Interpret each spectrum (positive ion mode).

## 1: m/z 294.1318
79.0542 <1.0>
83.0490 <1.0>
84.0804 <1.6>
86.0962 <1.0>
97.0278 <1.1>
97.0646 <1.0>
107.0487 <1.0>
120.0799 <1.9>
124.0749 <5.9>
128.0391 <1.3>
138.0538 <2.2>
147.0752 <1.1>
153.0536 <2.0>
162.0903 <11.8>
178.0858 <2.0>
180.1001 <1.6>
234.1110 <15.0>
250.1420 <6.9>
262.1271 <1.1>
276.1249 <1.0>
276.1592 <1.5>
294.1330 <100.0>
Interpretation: Ion formula C15H20NO5+; adduct and structure open. tR 58 s.
Assigned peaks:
  m/z 294.1330 precursor
  m/z 250.1420 C14H20NO3+ (loss of CO2)
  m/z 234.1110 C13H16NO3+ (loss of C2H4O2)
  m/z 180.1001 C10H14NO2+
  m/z 178.0858 C10H12NO2+
  m/z 162.0903 C10H12NO+
  m/z 153.0536 C8H9O3+
  m/z 138.0538 C7H8NO2+
  m/z 124.0749 C7H10NO+
  m/z 120.0799 C8H10N+
  m/z 107.0487 C7H7O+
  m/z 97.0646 C6H9O+
  m/z 97.0278 C5H5O2+
  m/z 86.0962 C5H12N+
  m/z 84.0804 C5H10N+
  m/z 83.0490 C5H7O+
  m/z 79.0542 C6H7+

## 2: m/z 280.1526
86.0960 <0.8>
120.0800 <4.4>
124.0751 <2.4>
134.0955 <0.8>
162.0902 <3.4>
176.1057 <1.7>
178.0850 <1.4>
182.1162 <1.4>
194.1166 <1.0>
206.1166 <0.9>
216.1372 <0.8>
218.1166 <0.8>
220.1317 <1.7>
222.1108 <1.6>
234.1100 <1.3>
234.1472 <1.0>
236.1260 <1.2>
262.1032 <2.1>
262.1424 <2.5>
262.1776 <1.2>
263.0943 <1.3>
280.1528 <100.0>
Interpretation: Ion formula C15H22NO4+; adduct and structure open. tR 59 s.
Assigned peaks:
  m/z 280.1528 precursor
  m/z 262.1424 C15H20NO3+ (loss of H2O)
  m/z 236.1260 C13H18NO3+ (loss of C2H4O)
  m/z 234.1472 C14H20NO2+ (loss of CH2O2)
  m/z 234.1100 C13H16NO3+ (loss of C2H6O)
  m/z 222.1108 C12H16NO3+ (loss of C3H6O)
  m/z 220.1317 C13H18NO2+ (loss of C2H4O2)
  m/z 218.1166 C13H16NO2+ (loss of C2H6O2)
  m/z 216.1372 C14H18NO+ (loss of CH2O2 + H2O)
  m/z 206.1166 C12H16NO2+ (loss of C3H6O2)
  m/z 194.1166 C11H16NO2+ (loss of C4H6O2)
  m/z 182.1162 C10H16NO2+ (loss of C5H6O2)
  m/z 178.0850 C10H12NO2+
  m/z 176.1057 C11H14NO+
  m/z 162.0902 C10H12NO+
  m/z 134.0955 C9H12N+
  m/z 124.0751 C7H10NO+
  m/z 120.0800 C8H10N+
  m/z 86.0960 C5H12N+

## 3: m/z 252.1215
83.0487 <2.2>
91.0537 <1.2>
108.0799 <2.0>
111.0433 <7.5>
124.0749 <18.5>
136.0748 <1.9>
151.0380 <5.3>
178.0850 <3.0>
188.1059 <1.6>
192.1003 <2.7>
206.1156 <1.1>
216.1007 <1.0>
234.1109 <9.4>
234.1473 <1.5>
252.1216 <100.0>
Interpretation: Ion formula C13H18NO4+; adduct and structure open. tR 60 s.
Assigned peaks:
  m/z 252.1216 precursor
  m/z 234.1109 C13H16NO3+ (loss of H2O)
  m/z 216.1007 C13H14NO2+ (loss of 2 H2O)
  m/z 206.1156 C12H16NO2+ (loss of CH2O2)
  m/z 192.1003 C11H14NO2+ (loss of C2H4O2)
  m/z 188.1059 C12H14NO+ (loss of CH2O2 + H2O)
  m/z 178.0850 C10H12NO2+ (loss of C3H6O2)
  m/z 151.0380 C8H7O3+
  m/z 136.0748 C8H10NO+
  m/z 124.0749 C7H10NO+
  m/z 111.0433 C6H7O2+
  m/z 108.0799 C7H10N+
  m/z 91.0537 C7H7+
  m/z 83.0487 C5H7O+

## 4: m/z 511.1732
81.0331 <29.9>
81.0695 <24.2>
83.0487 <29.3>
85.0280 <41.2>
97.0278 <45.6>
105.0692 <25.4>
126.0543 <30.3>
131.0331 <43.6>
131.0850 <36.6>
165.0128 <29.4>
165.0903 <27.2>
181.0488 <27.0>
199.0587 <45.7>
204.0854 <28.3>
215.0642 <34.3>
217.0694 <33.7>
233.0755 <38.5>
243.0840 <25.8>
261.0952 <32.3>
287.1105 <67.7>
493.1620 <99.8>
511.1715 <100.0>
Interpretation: Best formula C19H30N2O14 as [M+H]+; not identified further. tR 58 s.
Assigned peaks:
  m/z 511.1715 precursor
  m/z 493.1620 C19H29N2O13+ (loss of H2O)
  m/z 287.1105 C13H19O7+
  m/z 261.0952 C11H17O7+
  m/z 243.0840 C11H15O6+
  m/z 233.0755 C8H13N2O6+
  m/z 217.0694 C9H13O6+
  m/z 215.0642 C8H11N2O5+
  m/z 204.0854 C8H14NO5+
  m/z 199.0587 C9H11O5+
  m/z 181.0488 C9H9O4+
  m/z 165.0903 C10H13O2+
  m/z 165.0128 C3H5N2O6+
  m/z 131.0850 C10H11+
  m/z 131.0331 C5H7O4+
  m/z 126.0543 C6H8NO2+
  m/z 105.0692 C8H9+
  m/z 97.0278 C5H5O2+
  m/z 85.0280 C4H5O2+
  m/z 83.0487 C5H7O+
  m/z 81.0695 C6H9+
  m/z 81.0331 C5H5O+

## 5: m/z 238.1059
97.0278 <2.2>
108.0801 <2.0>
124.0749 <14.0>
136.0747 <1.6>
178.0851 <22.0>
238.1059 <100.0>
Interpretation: Ion formula C12H16NO4+; adduct and structure open. tR 51 s.
Assigned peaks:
  m/z 238.1059 precursor
  m/z 178.0851 C10H12NO2+ (loss of C2H4O2)
  m/z 136.0747 C8H10NO+
  m/z 124.0749 C7H10NO+
  m/z 108.0801 C7H10N+
  m/z 97.0278 C5H5O2+

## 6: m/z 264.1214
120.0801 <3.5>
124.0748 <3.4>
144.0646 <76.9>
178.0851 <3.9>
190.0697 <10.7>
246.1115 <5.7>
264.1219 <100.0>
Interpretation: Ion C14H18NO4+, likely [M+H]+ of C14H17NO4; structure open. tR 63 s.
Possible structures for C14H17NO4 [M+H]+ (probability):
  2-morpholin-4-yl-4-oxo-4-phenylbutanoic acid, O=C(CC(C(=O)O)N1CCOCC1)c1ccccc1 (0.31)
  other (0.69)
Assigned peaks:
  m/z 264.1219 precursor
  m/z 246.1115 C14H16NO3+ (loss of H2O)
  m/z 178.0851 C10H12NO2+ (loss of C4H6O2)
  m/z 144.0646 C6H10NO3+
  m/z 124.0748 C7H10NO+
  m/z 120.0801 C8H10N+

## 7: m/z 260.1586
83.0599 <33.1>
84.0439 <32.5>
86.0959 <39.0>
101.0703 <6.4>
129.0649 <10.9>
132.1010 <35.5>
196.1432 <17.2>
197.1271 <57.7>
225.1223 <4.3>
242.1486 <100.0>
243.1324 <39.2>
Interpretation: Ion C11H22N3O4+, likely [M+H]+ of C11H21N3O4; structure open. tR 61 s.
Possible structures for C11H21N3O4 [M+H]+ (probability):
  Gln-Ile, CCC(C)C(NC(=O)C(N)CCC(N)=O)C(=O)O (0.10)
  Gln-Leu, CC(C)CC(NC(=O)C(N)CCC(N)=O)C(=O)O (0.06)
  other (0.84)
Assigned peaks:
  m/z 243.1324 C11H19N2O4+ (loss of NH3)
  m/z 242.1486 C11H20N3O3+ (loss of H2O)
  m/z 225.1223 C11H17N2O3+ (loss of H2O + NH3)
  m/z 197.1271 C10H17N2O2+ (loss of CH5NO2)
  m/z 196.1432 C10H18N3O+ (loss of CH2O2 + H2O)
  m/z 132.1010 C6H14NO2+
  m/z 129.0649 C5H9N2O2+
  m/z 101.0703 C4H9N2O+
  m/z 86.0959 C5H12N+
  m/z 84.0439 C4H6NO+
  m/z 83.0599 C4H7N2+

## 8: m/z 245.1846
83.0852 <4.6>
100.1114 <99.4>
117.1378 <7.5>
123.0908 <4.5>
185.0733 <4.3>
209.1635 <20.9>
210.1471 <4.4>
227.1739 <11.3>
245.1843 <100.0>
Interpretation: Ion C12H25N2O3+, likely [M+H]+ of C12H24N2O3; structure open. tR 60 s.
Possible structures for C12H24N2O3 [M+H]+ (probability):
  6-(6-aminohexylamino)-6-oxohexanoic acid, NCCCCCCNC(=O)CCCCC(=O)O (in silico) (0.22)
  other (0.78)
Assigned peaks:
  m/z 245.1843 precursor
  m/z 227.1739 C12H23N2O2+ (loss of H2O)
  m/z 210.1471 C12H20NO2+ (loss of H2O + NH3)
  m/z 209.1635 C12H21N2O+ (loss of 2 H2O)
  m/z 123.0908 C7H11N2+
  m/z 117.1378 C6H17N2+
  m/z 100.1114 C6H14N+
  m/z 83.0852 C6H11+

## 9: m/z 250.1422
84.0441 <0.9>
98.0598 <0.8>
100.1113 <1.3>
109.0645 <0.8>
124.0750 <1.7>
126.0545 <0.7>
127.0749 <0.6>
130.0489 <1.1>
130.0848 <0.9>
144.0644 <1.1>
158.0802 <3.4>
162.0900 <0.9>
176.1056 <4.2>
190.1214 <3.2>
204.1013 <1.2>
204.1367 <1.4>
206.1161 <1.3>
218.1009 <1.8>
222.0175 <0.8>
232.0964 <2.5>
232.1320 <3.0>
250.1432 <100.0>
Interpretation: Ion formula C14H20NO3+; adduct and structure open. tR 59 s.
Assigned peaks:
  m/z 250.1432 precursor
  m/z 232.1320 C14H18NO2+ (loss of H2O)
  m/z 206.1161 C12H16NO2+ (loss of C2H4O)
  m/z 204.1367 C13H18NO+ (loss of CH2O2)
  m/z 204.1013 C12H14NO2+ (loss of C2H6O)
  m/z 190.1214 C12H16NO+ (loss of C2H4O2)
  m/z 176.1056 C11H14NO+ (loss of C3H6O2)
  m/z 162.0900 C10H12NO+ (loss of C4H8O2)
  m/z 158.0802 C7H12NO3+ (loss of C7H8)
  m/z 144.0644 C6H10NO3+
  m/z 130.0848 C6H12NO2+
  m/z 130.0489 C5H8NO3+
  m/z 127.0749 C7H11O2+
  m/z 126.0545 C6H8NO2+
  m/z 124.0750 C7H10NO+
  m/z 109.0645 C7H9O+
  m/z 100.1113 C6H14N+
  m/z 98.0598 C5H8NO+
  m/z 84.0441 C4H6NO+

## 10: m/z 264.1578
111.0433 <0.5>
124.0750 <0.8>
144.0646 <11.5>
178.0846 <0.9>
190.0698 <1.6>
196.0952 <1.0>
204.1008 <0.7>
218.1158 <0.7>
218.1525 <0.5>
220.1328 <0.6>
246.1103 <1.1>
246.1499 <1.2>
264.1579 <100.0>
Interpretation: Ion formula C15H22NO3+; adduct and structure open. tR 57 s.
Assigned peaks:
  m/z 264.1579 precursor
  m/z 218.1525 C14H20NO+ (loss of CH2O2)
  m/z 218.1158 C13H16NO2+ (loss of C2H6O)
  m/z 204.1008 C12H14NO2+ (loss of C3H8O)
  m/z 196.0952 C10H14NO3+ (loss of C5H8)
  m/z 178.0846 C10H12NO2+ (loss of C5H10O)
  m/z 144.0646 C6H10NO3+
  m/z 124.0750 C7H10NO+
  m/z 111.0433 C6H7O2+

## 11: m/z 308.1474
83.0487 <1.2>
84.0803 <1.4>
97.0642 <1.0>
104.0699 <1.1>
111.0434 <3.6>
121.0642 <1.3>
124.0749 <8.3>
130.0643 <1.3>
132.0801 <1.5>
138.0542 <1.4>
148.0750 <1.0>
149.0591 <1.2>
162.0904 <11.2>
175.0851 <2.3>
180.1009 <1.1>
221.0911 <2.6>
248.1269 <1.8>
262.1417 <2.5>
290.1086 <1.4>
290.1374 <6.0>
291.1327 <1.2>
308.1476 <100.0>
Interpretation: Ion formula C16H22NO5+; adduct and structure open. tR 64 s.
Assigned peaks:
  m/z 308.1476 precursor
  m/z 290.1374 C16H20NO4+ (loss of H2O)
  m/z 262.1417 C15H20NO3+ (loss of CH2O2)
  m/z 248.1269 C14H18NO3+ (loss of C2H4O2)
  m/z 180.1009 C10H14NO2+
  m/z 162.0904 C10H12NO+
  m/z 149.0591 C9H9O2+
  m/z 148.0750 C9H10NO+
  m/z 138.0542 C7H8NO2+
  m/z 132.0801 C9H10N+
  m/z 130.0643 C9H8N+
  m/z 124.0749 C7H10NO+
  m/z 121.0642 C8H9O+
  m/z 111.0434 C6H7O2+
  m/z 104.0699 C4H10NO2+
  m/z 97.0642 C6H9O+
  m/z 84.0803 C5H10N+
  m/z 83.0487 C5H7O+

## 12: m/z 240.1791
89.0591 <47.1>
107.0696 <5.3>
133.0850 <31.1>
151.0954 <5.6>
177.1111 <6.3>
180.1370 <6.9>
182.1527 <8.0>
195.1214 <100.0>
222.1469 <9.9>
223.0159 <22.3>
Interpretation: Ion C10H26NO5+, likely [M+NH4]+ of C10H22O5; structure open. Class: Organooxygen compounds. tR 64 s.
Possible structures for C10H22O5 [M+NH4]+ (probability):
  3,6,9,12-Tetraoxatetradecan-1-ol, CCOCCOCCOCCOCCO (0.25)
  other (0.75)
Assigned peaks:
  m/z 195.1214 C8H19O5+ (loss of C2H7N)
  m/z 177.1111 C8H17O4+ (loss of C2H9NO)
  m/z 151.0954 C6H15O4+ (loss of C4H11NO)
  m/z 107.0696 C4H11O3+
  m/z 89.0591 C4H9O2+

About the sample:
Source given for the study: environmental samples
Mass spectrometer: Q Exactive
Material: seawater dissolved organic matter
Bloom: 3
Extract: PPL solid-phase extraction
Setting: BEAST 2018 mesocosm experiment
Study: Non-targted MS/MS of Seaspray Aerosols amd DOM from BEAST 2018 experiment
